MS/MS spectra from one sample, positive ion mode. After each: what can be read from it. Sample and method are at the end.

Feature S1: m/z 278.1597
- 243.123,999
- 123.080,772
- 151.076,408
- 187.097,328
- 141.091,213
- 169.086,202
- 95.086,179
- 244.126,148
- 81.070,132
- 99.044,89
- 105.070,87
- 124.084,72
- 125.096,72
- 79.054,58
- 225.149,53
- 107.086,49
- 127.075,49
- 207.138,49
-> Likely formula C12H20O6 ([M+NH4]+, ion C12H24NO6+). Estimated probability 0.96. Eluted at 107 s.
Peaks:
- 243.123 C12H19O5+ (H2O + NH3 lost)
- 187.097 C9H15O4+ (C3H9NO2 lost)
- 169.086 C9H13O3+ (C3H11NO3 lost)
- 151.076 C9H11O2+ (C3H13NO4 lost)
- 141.091 C8H13O2+ (C4H11NO4 lost)
- 127.075 C7H11O2+ (C5H13NO4 lost)
- 107.086 C8H11+ (C4H13NO6 lost)
- 105.070 C8H9+ (C4H15NO6 lost)
- 99.044 C5H7O2+ (C7H17NO4 lost)
- 95.086 C7H11+ (C5H13NO6 lost)
- 81.070 C6H9+ (C6H15NO6 lost)
- 79.054 C6H7+ (C6H17NO6 lost)

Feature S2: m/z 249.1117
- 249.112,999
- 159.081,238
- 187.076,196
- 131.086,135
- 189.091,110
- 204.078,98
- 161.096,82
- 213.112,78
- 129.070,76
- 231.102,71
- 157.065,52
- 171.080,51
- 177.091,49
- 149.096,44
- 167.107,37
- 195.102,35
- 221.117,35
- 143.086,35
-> The ion is C14H17O4+. Estimated probability 1.00. Eluted at 108 s.
Peaks:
- 249.112 precursor
- 231.102 C14H15O3+ (H2O lost)
- 221.117 C13H17O3+ (CO lost)
- 204.078 C12H12O3+•
- 195.102 C11H15O3+ (C3H2O lost)
- 189.091 C12H13O2+ (C2H4O2 lost)
- 187.076 C12H11O2+ (C2H6O2 lost)
- 177.091 C11H13O2+ (C3H4O2 lost)
- 171.080 C12H11O+ (C2H6O3 lost)
- 167.107 C10H15O2+ (C4H2O2 lost)
- 161.096 C11H13O+ (C3H4O3 lost)
- 159.081 C11H11O+ (C3H6O3 lost)
- 157.065 C11H9O+ (C3H8O3 lost)
- 149.096 C10H13O+ (C4H4O3 lost)
- 143.086 C11H11+ (C3H6O4 lost)
- 131.086 C10H11+ (C4H6O4 lost)
- 129.070 C10H9+ (C4H8O4 lost)

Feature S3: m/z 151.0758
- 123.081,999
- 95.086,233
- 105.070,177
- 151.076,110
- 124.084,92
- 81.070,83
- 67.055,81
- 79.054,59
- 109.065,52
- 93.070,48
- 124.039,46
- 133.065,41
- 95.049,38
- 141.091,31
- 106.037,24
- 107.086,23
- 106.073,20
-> The ion is C9H11O2+. Estimated probability 1.00. May be an in-source fragment of S1. Eluted at 108 s.
Peaks:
- 151.076 precursor
- 133.065 C9H9O+ (H2O lost)
- 109.065 C7H9O+ (C2H2O lost)
- 105.070 C8H9+ (CH2O2 lost)
- 95.086 C7H11+ (C2O2 lost)
- 93.070 C7H9+ (C2H2O2 lost)
- 81.070 C6H9+ (C3H2O2 lost)
- 79.054 C6H7+ (C3H4O2 lost)
- 67.055 C5H7+ (C4H4O2 lost)

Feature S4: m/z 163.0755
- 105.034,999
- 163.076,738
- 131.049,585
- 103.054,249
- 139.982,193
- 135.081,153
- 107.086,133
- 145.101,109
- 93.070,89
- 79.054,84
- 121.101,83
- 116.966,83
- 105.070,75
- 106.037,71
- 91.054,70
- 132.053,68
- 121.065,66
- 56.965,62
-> The ion is C10H11O2+. May be an in-source fragment. Estimated probability 1.00. Eluted at 108 s.
Peaks:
- 163.076 precursor
- 131.049 C9H7O+ (CH4O lost)
- 121.065 C8H9O+ (C2H2O lost)
- 107.086 C8H11+ (C2O2 lost)
- 105.070 C8H9+ (C2H2O2 lost)
- 105.034 C7H5O+ (C3H6O lost)
- 103.054 C8H7+ (C2H4O2 lost)
- 93.070 C7H9+ (C3H2O2 lost)
- 91.054 C7H7+ (C3H4O2 lost)
- 79.054 C6H7+ (C4H4O2 lost)

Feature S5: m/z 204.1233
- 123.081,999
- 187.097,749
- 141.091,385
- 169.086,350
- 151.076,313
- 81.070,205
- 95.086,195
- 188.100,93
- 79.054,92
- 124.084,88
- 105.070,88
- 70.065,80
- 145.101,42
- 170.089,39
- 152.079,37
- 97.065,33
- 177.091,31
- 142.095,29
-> The ion is C9H18NO4+. Estimated probability 1.00. Eluted at 108 s.
Peaks:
- 187.097 C9H15O4+ (NH3 lost)
- 169.086 C9H13O3+ (H2O + NH3 lost)
- 151.076 C9H11O2+ (2 H2O + NH3 lost)
- 141.091 C8H13O2+ (CH5NO2 lost)
- 105.070 C8H9+ (CH9NO4 lost)
- 95.086 C7H11+ (C2H7NO4 lost)
- 81.070 C6H9+ (C3H9NO4 lost)
- 79.054 C6H7+ (C3H11NO4 lost)

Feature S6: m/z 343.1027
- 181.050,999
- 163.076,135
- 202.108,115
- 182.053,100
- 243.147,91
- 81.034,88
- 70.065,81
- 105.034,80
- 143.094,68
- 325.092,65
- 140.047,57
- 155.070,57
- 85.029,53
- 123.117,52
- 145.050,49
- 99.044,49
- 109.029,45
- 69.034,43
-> The ion is C15H19O9+. Estimated probability 0.99. Eluted at 109 s.
Peaks:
- 325.092 C15H17O8+ (H2O lost)
- 181.050 C9H9O4+ (C6H10O5 lost)
- 163.076 C10H11O2+ (C5H8O7 lost)
- 155.070 C8H11O3+ (C7H8O6 lost)
- 145.050 C6H9O4+ (C9H10O5 lost)
- 123.117 C9H15+
- 109.029 C6H5O2+
- 105.034 C7H5O+
- 99.044 C5H7O2+
- 85.029 C4H5O2+
- 81.034 C5H5O+
- 69.034 C4H5O+

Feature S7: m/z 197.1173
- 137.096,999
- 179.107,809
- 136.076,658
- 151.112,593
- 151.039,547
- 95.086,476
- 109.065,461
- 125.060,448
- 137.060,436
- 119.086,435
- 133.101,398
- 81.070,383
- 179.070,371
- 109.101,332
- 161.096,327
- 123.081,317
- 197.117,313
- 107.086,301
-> The ion is C11H17O3+. Estimated probability 0.99. Eluted at 110 s.
Peaks:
- 197.117 precursor
- 179.107 C11H15O2+ (H2O lost)
- 161.096 C11H13O+ (2 H2O lost)
- 151.112 C10H15O+ (CH2O2 lost)
- 137.096 C9H13O+ (C2H4O2 lost)
- 137.060 C8H9O2+ (C3H8O lost)
- 133.101 C10H13+ (CH2O2 + H2O lost)
- 125.060 C7H9O2+ (C4H8O lost)
- 119.086 C9H11+ (C2H6O3 lost)
- 109.101 C8H13+ (C3H4O3 lost)
- 109.065 C7H9O+ (C4H8O2 lost)
- 107.086 C8H11+ (C3H6O3 lost)
- 95.086 C7H11+ (C4H6O3 lost)
- 81.070 C6H9+ (C5H8O3 lost)

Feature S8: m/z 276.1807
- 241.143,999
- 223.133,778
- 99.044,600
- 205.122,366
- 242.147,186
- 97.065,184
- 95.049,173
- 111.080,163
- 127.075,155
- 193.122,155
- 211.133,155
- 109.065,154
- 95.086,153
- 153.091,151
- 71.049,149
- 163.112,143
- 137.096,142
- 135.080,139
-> Likely formula C13H22O5 ([M+NH4]+, ion C13H26NO5+). Estimated probability 0.98. Eluted at 110 s.
Peaks:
- 241.143 C13H21O4+ (H2O + NH3 lost)
- 223.133 C13H19O3+ (2 H2O + NH3 lost)
- 211.133 C12H19O3+ (CH7NO2 lost)
- 205.122 C13H17O2+ (H9NO3 lost)
- 193.122 C12H17O2+ (CH9NO3 lost)
- 163.112 C11H15O+ (C2H11NO4 lost)
- 137.096 C9H13O+ (C4H13NO4 lost)
- 127.075 C7H11O2+ (C6H15NO3 lost)
- 111.080 C7H11O+ (C6H15NO4 lost)
- 109.065 C7H9O+ (C6H17NO4 lost)
- 99.044 C5H7O2+ (C8H19NO3 lost)
- 97.065 C6H9O+ (C7H17NO4 lost)
- 95.086 C7H11+ (C6H15NO5 lost)
- 95.049 C6H7O+ (C7H19NO4 lost)
- 71.049 C4H7O+

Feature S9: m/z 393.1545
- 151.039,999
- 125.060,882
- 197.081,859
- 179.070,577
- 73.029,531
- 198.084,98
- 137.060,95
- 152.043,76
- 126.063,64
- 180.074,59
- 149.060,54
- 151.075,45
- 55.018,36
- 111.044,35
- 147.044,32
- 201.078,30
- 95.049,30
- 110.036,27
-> The ion is C20H25O8+. Likely class: Organooxygen compounds. Estimated probability 1.00. Eluted at 111 s.
Peaks:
- 197.081 C10H13O4+ (C10H12O4 lost)
- 179.070 C10H11O3+
- 151.075 C9H11O2+
- 151.039 C8H7O3+
- 149.060 C9H9O2+
- 137.060 C8H9O2+
- 125.060 C7H9O2+
- 73.029 C3H5O2+

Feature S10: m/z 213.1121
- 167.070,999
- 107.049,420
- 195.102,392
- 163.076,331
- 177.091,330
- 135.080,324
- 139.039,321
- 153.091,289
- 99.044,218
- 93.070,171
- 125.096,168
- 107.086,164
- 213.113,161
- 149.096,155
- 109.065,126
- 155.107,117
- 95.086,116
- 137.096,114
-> The ion is C11H17O4+. Likely class: Phenols. Estimated probability 1.00. Eluted at 111 s.
Peaks:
- 213.113 precursor
- 195.102 C11H15O3+ (H2O lost)
- 177.091 C11H13O2+ (2 H2O lost)
- 167.070 C9H11O3+ (C2H6O lost)
- 163.076 C10H11O2+ (CH6O2 lost)
- 155.107 C9H15O2+ (C2H2O2 lost)
- 153.091 C9H13O2+ (C2H4O2 lost)
- 149.096 C10H13O+ (CH2O2 + H2O lost)
- 139.039 C7H7O3+ (C4H10O lost)
- 137.096 C9H13O+ (C2H4O3 lost)
- 109.065 C7H9O+ (C4H8O3 lost)
- 107.086 C8H11+ (C3H6O4 lost)
- 107.049 C7H7O+ (C4H10O3 lost)
- 99.044 C5H7O2+ (C6H10O2 lost)
- 95.086 C7H11+ (C4H6O4 lost)
- 93.070 C7H9+ (C4H8O4 lost)

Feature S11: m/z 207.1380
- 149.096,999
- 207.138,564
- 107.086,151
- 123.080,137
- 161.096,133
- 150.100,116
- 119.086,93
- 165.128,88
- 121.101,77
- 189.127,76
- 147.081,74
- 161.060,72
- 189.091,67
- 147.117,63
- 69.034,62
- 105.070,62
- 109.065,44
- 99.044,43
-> The ion is C13H19O2+. May be an in-source fragment. Estimated probability 1.00. Eluted at 112 s.
Peaks:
- 207.138 precursor
- 189.127 C13H17O+ (H2O lost)
- 165.128 C11H17O+ (C2H2O lost)
- 161.096 C11H13O+ (C2H6O lost)
- 149.096 C10H13O+ (C3H6O lost)
- 147.117 C11H15+ (C2H4O2 lost)
- 147.081 C10H11O+ (C3H8O lost)
- 119.086 C9H11+ (C4H8O2 lost)
- 109.065 C7H9O+ (C6H10O lost)
- 107.086 C8H11+ (C5H8O2 lost)
- 105.070 C8H9+ (C5H10O2 lost)
- 99.044 C5H7O2+ (C8H12 lost)
- 69.034 C4H5O+ (C9H14O lost)

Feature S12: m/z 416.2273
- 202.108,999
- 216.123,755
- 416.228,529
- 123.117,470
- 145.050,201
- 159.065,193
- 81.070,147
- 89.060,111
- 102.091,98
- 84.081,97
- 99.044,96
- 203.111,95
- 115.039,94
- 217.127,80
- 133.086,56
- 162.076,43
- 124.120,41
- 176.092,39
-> Likely formula C20H33NO8 ([M+H]+, ion C20H34NO8+). Estimated probability 0.96. Eluted at 112 s.
Peaks:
- 416.228 precursor
- 216.123 C10H18NO4+
- 202.108 C9H16NO4+
- 162.076 C6H12NO4+
- 159.065 C7H11O4+
- 145.050 C6H9O4+
- 133.086 C6H13O3+
- 123.117 C9H15+
- 115.039 C5H7O3+
- 102.091 C5H12NO+
- 99.044 C5H7O2+
- 89.060 C4H9O2+
- 84.081 C5H10N+
- 81.070 C6H9+

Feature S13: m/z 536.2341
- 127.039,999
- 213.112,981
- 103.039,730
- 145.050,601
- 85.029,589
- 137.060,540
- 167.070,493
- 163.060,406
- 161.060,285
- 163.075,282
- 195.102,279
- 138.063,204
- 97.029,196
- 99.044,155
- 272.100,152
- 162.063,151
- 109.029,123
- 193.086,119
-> Likely formula C23H34O13 ([M+NH4]+, ion C23H38NO13+). Estimated probability 0.92. Eluted at 113 s.
Peaks:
- 213.112 C11H17O4+
- 195.102 C11H15O3+
- 193.086 C11H13O3+
- 167.070 C9H11O3+
- 163.075 C10H11O2+
- 163.060 C6H11O5+
- 161.060 C10H9O2+
- 145.050 C6H9O4+
- 137.060 C8H9O2+
- 127.039 C6H7O3+
- 109.029 C6H5O2+
- 103.039 C4H7O3+
- 99.044 C5H7O2+
- 97.029 C5H5O2+
- 85.029 C4H5O2+

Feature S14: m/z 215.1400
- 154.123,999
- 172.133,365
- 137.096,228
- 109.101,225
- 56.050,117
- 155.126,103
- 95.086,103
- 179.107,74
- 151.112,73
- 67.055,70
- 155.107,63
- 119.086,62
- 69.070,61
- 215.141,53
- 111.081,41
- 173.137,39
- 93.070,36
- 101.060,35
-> Likely formula C10H18N2O3 ([M+H]+, ion C10H19N2O3+). Estimated probability 0.93. Eluted at 113 s.
Chance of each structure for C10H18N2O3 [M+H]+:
- Dethiobiotin, CC1NC(=O)NC1CCCCCC(=O)O: 0.38
- 2-[1-[(carbamoylamino)methyl]cyclohexyl]acetic acid, NC(=O)NCC1(CC(=O)O)CCCCC1: 0.04
- other: 0.58
Peaks:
- 215.141 precursor
- 172.133 C9H18NO2+ (HNCO lost)
- 155.107 C9H15O2+ (CH4N2O lost)
- 154.123 C9H16NO+ (CH3NO2 lost)
- 137.096 C9H13O+ (CH6N2O2 lost)
- 119.086 C9H11+ (CH8N2O3 lost)
- 111.081 C7H11O+ (C3H8N2O2 lost)
- 109.101 C8H13+ (C2H6N2O3 lost)
- 95.086 C7H11+ (C3H8N2O3 lost)
- 69.070 C5H9+ (C5H10N2O3 lost)
- 67.055 C5H7+ (C5H12N2O3 lost)
- 56.050 C3H6N+ (C7H13NO3 lost)

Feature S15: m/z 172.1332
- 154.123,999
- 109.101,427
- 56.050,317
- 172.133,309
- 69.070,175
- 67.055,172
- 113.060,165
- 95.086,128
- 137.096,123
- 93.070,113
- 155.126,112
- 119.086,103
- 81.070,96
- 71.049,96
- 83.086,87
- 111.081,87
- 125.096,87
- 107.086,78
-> The ion is C9H18NO2+. Estimated probability 1.00. Eluted at 113 s.
Peaks:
- 172.133 precursor
- 154.123 C9H16NO+ (H2O lost)
- 137.096 C9H13O+ (H2O + NH3 lost)
- 119.086 C9H11+ (2 H2O + NH3 lost)
- 113.060 C6H9O2+ (C3H9N lost)
- 111.081 C7H11O+ (C2H7NO lost)
- 109.101 C8H13+ (CH5NO2 lost)
- 107.086 C8H11+ (CH7NO2 lost)
- 95.086 C7H11+ (C2H7NO2 lost)
- 93.070 C7H9+ (C2H9NO2 lost)
- 83.086 C6H11+ (C3H7NO2 lost)
- 81.070 C6H9+ (C3H9NO2 lost)
- 71.049 C4H7O+ (C5H11NO lost)
- 69.070 C5H9+ (C4H9NO2 lost)
- 67.055 C5H7+ (C4H11NO2 lost)
- 56.050 C3H6N+ (C6H12O2 lost)

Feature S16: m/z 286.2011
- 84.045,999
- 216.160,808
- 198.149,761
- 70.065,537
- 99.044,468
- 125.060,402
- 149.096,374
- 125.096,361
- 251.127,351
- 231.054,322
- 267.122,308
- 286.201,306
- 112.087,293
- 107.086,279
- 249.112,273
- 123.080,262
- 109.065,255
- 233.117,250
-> The ion is C15H28NO4+. Estimated probability 0.99. Eluted at 114 s.
Peaks:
- 286.201 precursor
- 216.160 C11H22NO3+ (C4H6O lost)
- 198.149 C11H20NO2+ (C4H8O2 lost)
- 149.096 C10H13O+ (C5H15NO3 lost)
- 125.060 C7H9O2+ (C8H19NO2 lost)
- 109.065 C7H9O+ (C8H19NO3 lost)
- 107.086 C8H11+ (C7H17NO4 lost)
- 99.044 C5H7O2+ (C10H21NO2 lost)
- 84.045 C4H6NO+
- 70.065 C4H8N+

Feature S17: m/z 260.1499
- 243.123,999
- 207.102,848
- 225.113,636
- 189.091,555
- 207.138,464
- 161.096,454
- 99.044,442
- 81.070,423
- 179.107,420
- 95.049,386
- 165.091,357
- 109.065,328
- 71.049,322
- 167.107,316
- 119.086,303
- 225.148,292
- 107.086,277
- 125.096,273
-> Likely formula C12H18O5 ([M+NH4]+, ion C12H22NO5+). Estimated probability 0.94. Eluted at 115 s.
Peaks:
- 243.123 C12H19O5+ (NH3 lost)
- 225.113 C12H17O4+ (H2O + NH3 lost)
- 207.102 C12H15O3+ (2 H2O + NH3 lost)
- 189.091 C12H13O2+ (H9NO3 lost)
- 179.107 C11H15O2+ (CH7NO3 lost)
- 167.107 C10H15O2+ (C2H7NO3 lost)
- 165.091 C10H13O2+ (C2H9NO3 lost)
- 161.096 C11H13O+ (CH9NO4 lost)
- 119.086 C9H11+ (C3H11NO5 lost)
- 109.065 C7H9O+ (C5H13NO4 lost)
- 107.086 C8H11+ (C4H11NO5 lost)
- 99.044 C5H7O2+ (C7H15NO3 lost)
- 95.049 C6H7O+ (C6H15NO4 lost)
- 81.070 C6H9+ (C6H13NO5 lost)
- 71.049 C4H7O+ (C8H15NO4 lost)

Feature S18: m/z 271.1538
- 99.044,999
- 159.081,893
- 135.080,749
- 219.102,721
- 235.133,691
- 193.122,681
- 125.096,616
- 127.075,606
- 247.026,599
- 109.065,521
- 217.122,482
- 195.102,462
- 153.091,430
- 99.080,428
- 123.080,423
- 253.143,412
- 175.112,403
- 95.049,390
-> The ion is C14H23O5+. Estimated probability 0.91. Eluted at 117 s.
Peaks:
- 253.143 C14H21O4+ (H2O lost)
- 235.133 C14H19O3+ (2 H2O lost)
- 219.102 C13H15O3+ (CH8O2 lost)
- 217.122 C14H17O2+ (3 H2O lost)
- 195.102 C11H15O3+ (C3H8O2 lost)
- 193.122 C12H17O2+ (C2H6O3 lost)
- 175.112 C12H15O+ (C2H8O4 lost)
- 159.081 C11H11O+ (C3H12O4 lost)
- 153.091 C9H13O2+ (C5H10O3 lost)
- 127.075 C7H11O2+ (C7H12O3 lost)
- 109.065 C7H9O+ (C7H14O4 lost)
- 99.080 C6H11O+ (C8H12O4 lost)
- 99.044 C5H7O2+ (C9H16O3 lost)
- 95.049 C6H7O+ (C8H16O4 lost)

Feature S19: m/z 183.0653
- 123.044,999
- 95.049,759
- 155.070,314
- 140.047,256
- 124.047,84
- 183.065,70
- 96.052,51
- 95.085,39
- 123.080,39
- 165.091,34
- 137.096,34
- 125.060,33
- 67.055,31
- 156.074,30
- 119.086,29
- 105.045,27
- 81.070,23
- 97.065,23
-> Likely formula C9H10O4 ([M+H]+, ion C9H11O4+). Estimated probability 0.97. Eluted at 117 s.
Chance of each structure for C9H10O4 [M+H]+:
- Syringaldehyde, COc1cc(C=O)cc(OC)c1O: 0.29
- 5-hydroxy-2,4-dimethoxybenzaldehyde, COc1cc(OC)c(C=O)cc1O: 0.03
- 4-hydroxy-2,5-dimethoxybenzaldehyde, COc1cc(C=O)c(OC)cc1O: 0.03
- other: 0.65
Peaks:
- 183.065 precursor
- 155.070 C8H11O3+ (CO lost)
- 140.047 C7H8O3+•
- 123.044 C7H7O2+ (C2H4O2 lost)
- 95.049 C6H7O+ (C3H4O3 lost)

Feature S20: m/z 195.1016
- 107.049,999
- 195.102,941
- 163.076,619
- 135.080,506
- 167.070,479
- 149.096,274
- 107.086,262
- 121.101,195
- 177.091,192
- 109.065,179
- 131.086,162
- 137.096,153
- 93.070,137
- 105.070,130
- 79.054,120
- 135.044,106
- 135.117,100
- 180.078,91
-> The ion is C11H15O3+. Estimated probability 1.00. Eluted at 118 s.
Peaks:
- 195.102 precursor
- 177.091 C11H13O2+ (H2O lost)
- 167.070 C9H11O3+ (C2H4 lost)
- 163.076 C10H11O2+ (CH4O lost)
- 149.096 C10H13O+ (CH2O2 lost)
- 137.096 C9H13O+ (C2H2O2 lost)
- 135.044 C8H7O2+ (C3H8O lost)
- 131.086 C10H11+ (CH2O2 + H2O lost)
- 109.065 C7H9O+ (C4H6O2 lost)
- 107.086 C8H11+ (C3H4O3 lost)
- 107.049 C7H7O+ (C4H8O2 lost)
- 105.070 C8H9+ (C3H6O3 lost)
- 93.070 C7H9+ (C4H6O3 lost)
- 79.054 C6H7+ (C5H8O3 lost)

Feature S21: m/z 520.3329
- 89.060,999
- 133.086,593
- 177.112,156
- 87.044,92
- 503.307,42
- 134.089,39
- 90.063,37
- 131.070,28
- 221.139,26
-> Putatively undecaethylene glycol (C22H46O12, [M+NH4]+): OCCOCCOCCOCCOCCOCCOCCOCCOCCOCCOCCO. (Organooxygen compounds). Eluted at 120 s.
Peaks:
- 503.307 C22H47O12+ (NH3 lost)
- 221.139 C10H21O5+ (*CCOCCOCCOCCOCCO)
- 177.112 C8H17O4+ (*CCOCCOCCOCCO)
- 133.086 C6H13O3+ (*CCOCCOCCO)
- 131.070 C6H11O3+
- 89.060 C4H9O2+ (*CCOCCO)
- 87.044 C4H7O2+

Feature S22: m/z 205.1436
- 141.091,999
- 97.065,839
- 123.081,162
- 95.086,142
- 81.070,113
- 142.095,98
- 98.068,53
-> Likely formula C10H20O4 ([M+H]+, ion C10H21O4+). Estimated probability 0.99. Eluted at 121 s.
Peaks:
- 141.091 C8H13O2+ (C2H8O2 lost)
- 97.065 C6H9O+ (C4H12O3 lost)
- 95.086 C7H11+ (C3H10O4 lost)
- 81.070 C6H9+ (C4H12O4 lost)

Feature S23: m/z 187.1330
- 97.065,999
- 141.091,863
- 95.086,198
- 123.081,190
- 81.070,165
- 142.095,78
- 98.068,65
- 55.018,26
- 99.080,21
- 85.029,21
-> Likely formula C10H18O3 ([M+H]+, ion C10H19O3+). Estimated probability 0.96. Eluted at 121 s.
Chance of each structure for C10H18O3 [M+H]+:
- ethyl 3-(oxan-3-yl)propanoate, CCOC(=O)CCC1CCCOC1: 0.09
- ethyl 2-(2-methyloxan-4-yl)acetate, CCOC(=O)CC1CCOC(C)C1: 0.04
- other: 0.87
Peaks:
- 141.091 C8H13O2+ (C2H6O lost)
- 97.065 C6H9O+ (C4H10O2 lost)
- 95.086 C7H11+ (C3H8O3 lost)
- 81.070 C6H9+ (C4H10O3 lost)

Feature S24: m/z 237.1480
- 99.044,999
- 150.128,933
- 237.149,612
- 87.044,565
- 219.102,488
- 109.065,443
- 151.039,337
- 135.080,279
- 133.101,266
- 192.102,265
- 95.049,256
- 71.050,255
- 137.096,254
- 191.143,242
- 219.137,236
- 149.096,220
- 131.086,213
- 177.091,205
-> Likely formula C14H20O3 ([M+H]+, ion C14H21O3+). Estimated probability 0.90. Eluted at 122 s.
Peaks:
- 237.149 precursor
- 219.137 C14H19O2+ (H2O lost)
- 191.143 C13H19O+ (CH2O2 lost)
- 177.091 C11H13O2+ (C3H8O lost)
- 151.039 C8H7O3+ (C6H14 lost)
- 149.096 C10H13O+ (C4H8O2 lost)
- 137.096 C9H13O+ (C5H8O2 lost)
- 133.101 C10H13+ (C4H8O3 lost)
- 131.086 C10H11+ (C4H10O3 lost)
- 109.065 C7H9O+ (C7H12O2 lost)
- 99.044 C5H7O2+ (C9H14O lost)
- 95.049 C6H7O+ (C8H14O2 lost)
- 87.044 C4H7O2+ (C10H14O lost)
- 71.050 C4H7O+ (C10H14O2 lost)

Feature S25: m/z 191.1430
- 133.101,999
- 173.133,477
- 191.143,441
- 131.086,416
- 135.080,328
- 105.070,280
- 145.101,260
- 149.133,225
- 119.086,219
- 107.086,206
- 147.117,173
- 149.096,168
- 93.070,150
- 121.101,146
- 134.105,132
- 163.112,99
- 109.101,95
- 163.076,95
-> The ion is C13H19O+. Estimated probability 1.00. Eluted at 122 s.
Peaks:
- 191.143 precursor
- 173.133 C13H17+ (H2O lost)
- 163.112 C11H15O+ (C2H4 lost)
- 149.133 C11H17+ (C2H2O lost)
- 149.096 C10H13O+ (C3H6 lost)
- 147.117 C11H15+ (C2H4O lost)
- 145.101 C11H13+ (C2H6O lost)
- 133.101 C10H13+ (C3H6O lost)
- 131.086 C10H11+ (C3H8O lost)
- 119.086 C9H11+ (C4H8O lost)
- 109.101 C8H13+ (C5H6O lost)
- 107.086 C8H11+ (C5H8O lost)
- 105.070 C8H9+ (C5H10O lost)
- 93.070 C7H9+ (C6H10O lost)

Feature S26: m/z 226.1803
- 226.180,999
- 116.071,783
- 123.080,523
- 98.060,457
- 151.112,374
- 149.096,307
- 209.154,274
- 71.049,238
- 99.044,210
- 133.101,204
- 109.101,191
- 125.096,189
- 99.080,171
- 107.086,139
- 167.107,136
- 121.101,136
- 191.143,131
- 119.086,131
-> The ion is C13H24NO2+. Estimated probability 0.96. Eluted at 123 s.
Peaks:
- 226.180 precursor
- 209.154 C13H21O2+ (NH3 lost)
- 191.143 C13H19O+ (H2O + NH3 lost)
- 167.107 C10H15O2+ (C3H9N lost)
- 151.112 C10H15O+ (C3H9NO lost)
- 149.096 C10H13O+ (C3H11NO lost)
- 133.101 C10H13+ (C3H11NO2 lost)
- 119.086 C9H11+ (C4H13NO2 lost)
- 109.101 C8H13+ (C5H11NO2 lost)
- 107.086 C8H11+ (C5H13NO2 lost)
- 99.080 C6H11O+ (C7H13NO lost)
- 99.044 C5H7O2+ (C8H17N lost)
- 71.049 C4H7O+ (C9H17NO lost)

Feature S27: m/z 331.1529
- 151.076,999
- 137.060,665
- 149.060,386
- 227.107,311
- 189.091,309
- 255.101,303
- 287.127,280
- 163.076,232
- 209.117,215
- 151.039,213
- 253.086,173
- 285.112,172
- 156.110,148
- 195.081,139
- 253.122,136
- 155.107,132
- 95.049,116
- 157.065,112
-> Likely formula C19H22O5 ([M+H]+, ion C19H23O5+). Estimated probability 0.94. Eluted at 123 s.
Peaks:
- 287.127 C17H19O4+ (C2H4O lost)
- 285.112 C17H17O4+ (C2H6O lost)
- 255.101 C16H15O3+ (C3H8O2 lost)
- 253.122 C17H17O2+ (C2H6O3 lost)
- 253.086 C16H13O3+ (C3H10O2 lost)
- 227.107 C15H15O2+ (C4H8O3 lost)
- 209.117 C12H17O3+ (C7H6O2 lost)
- 195.081 C14H11O+ (C5H12O4 lost)
- 189.091 C12H13O2+ (C7H10O3 lost)
- 163.076 C10H11O2+ (C9H12O3 lost)
- 157.065 C11H9O+ (C8H14O4 lost)
- 155.107 C9H15O2+ (C10H8O3 lost)
- 151.076 C9H11O2+ (C10H12O3 lost)
- 151.039 C8H7O3+ (C11H16O2 lost)
- 149.060 C9H9O2+ (C10H14O3 lost)
- 137.060 C8H9O2+ (C11H14O3 lost)
- 95.049 C6H7O+

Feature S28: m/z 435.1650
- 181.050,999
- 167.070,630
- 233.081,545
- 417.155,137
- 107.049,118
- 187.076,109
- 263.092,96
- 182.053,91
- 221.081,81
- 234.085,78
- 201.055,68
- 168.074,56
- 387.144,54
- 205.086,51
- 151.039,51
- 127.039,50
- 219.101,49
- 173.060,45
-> Likely formula C22H26O9 ([M+H]+, ion C22H27O9+). Likely class: Furanoid lignans. Estimated probability 0.99. Eluted at 123 s.
Chance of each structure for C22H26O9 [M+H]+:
- Ciwujiatone, COc1cc(C(=O)C2COC(c3cc(OC)c(O)c(OC)c3)C2CO)cc(OC)c1O: 0.45
- COc1cc(C2OCC3C2COC3(O)c2cc(OC)c(O)c(OC)c2)cc(OC)c1O (in silico): 0.03
- other: 0.52
Peaks:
- 417.155 C22H25O8+ (H2O lost)
- 387.144 C21H23O7+ (CH4O2 lost)
- 263.092 C14H15O5+ (C8H12O4 lost)
- 233.081 C13H13O4+
- 221.081 C12H13O4+
- 219.101 C13H15O3+
- 205.086 C12H13O3+
- 201.055 C12H9O3+
- 187.076 C12H11O2+
- 181.050 C9H9O4+
- 173.060 C11H9O2+
- 167.070 C9H11O3+
- 151.039 C8H7O3+
- 127.039 C6H7O3+
- 107.049 C7H7O+

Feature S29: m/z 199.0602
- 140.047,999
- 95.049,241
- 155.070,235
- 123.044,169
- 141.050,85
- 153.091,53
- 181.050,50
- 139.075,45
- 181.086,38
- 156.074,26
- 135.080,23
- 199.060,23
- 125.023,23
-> Neutral formula C9H10O5 ([M+H]+); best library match Syringic acid, SMILES O(C)c1cc(C(=O)O)cc(OC)c1O. Stereochemistry is not determined. (Benzene and substituted derivatives). Eluted at 124 s.
Peaks:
- 199.060 precursor
- 181.050 C9H9O4+ (H2O lost)
- 155.070 C8H11O3+ (CO2 lost)
- 140.047 C7H8O3+•
- 125.023 C6H5O3+ (C3H6O2 lost)
- 123.044 C7H7O2+ (C2H4O3 lost)
- 95.049 C6H7O+ (C3H4O4 lost)

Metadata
Source: Homo sapiens
Mass spectrometer: Q Exactive
Study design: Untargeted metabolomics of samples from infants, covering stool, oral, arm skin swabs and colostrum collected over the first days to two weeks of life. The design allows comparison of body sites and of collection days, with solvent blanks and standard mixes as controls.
Time: day 2
Method: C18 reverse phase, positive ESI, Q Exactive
Material: oral cavity swab
Extract: ethanol-water (9:1)
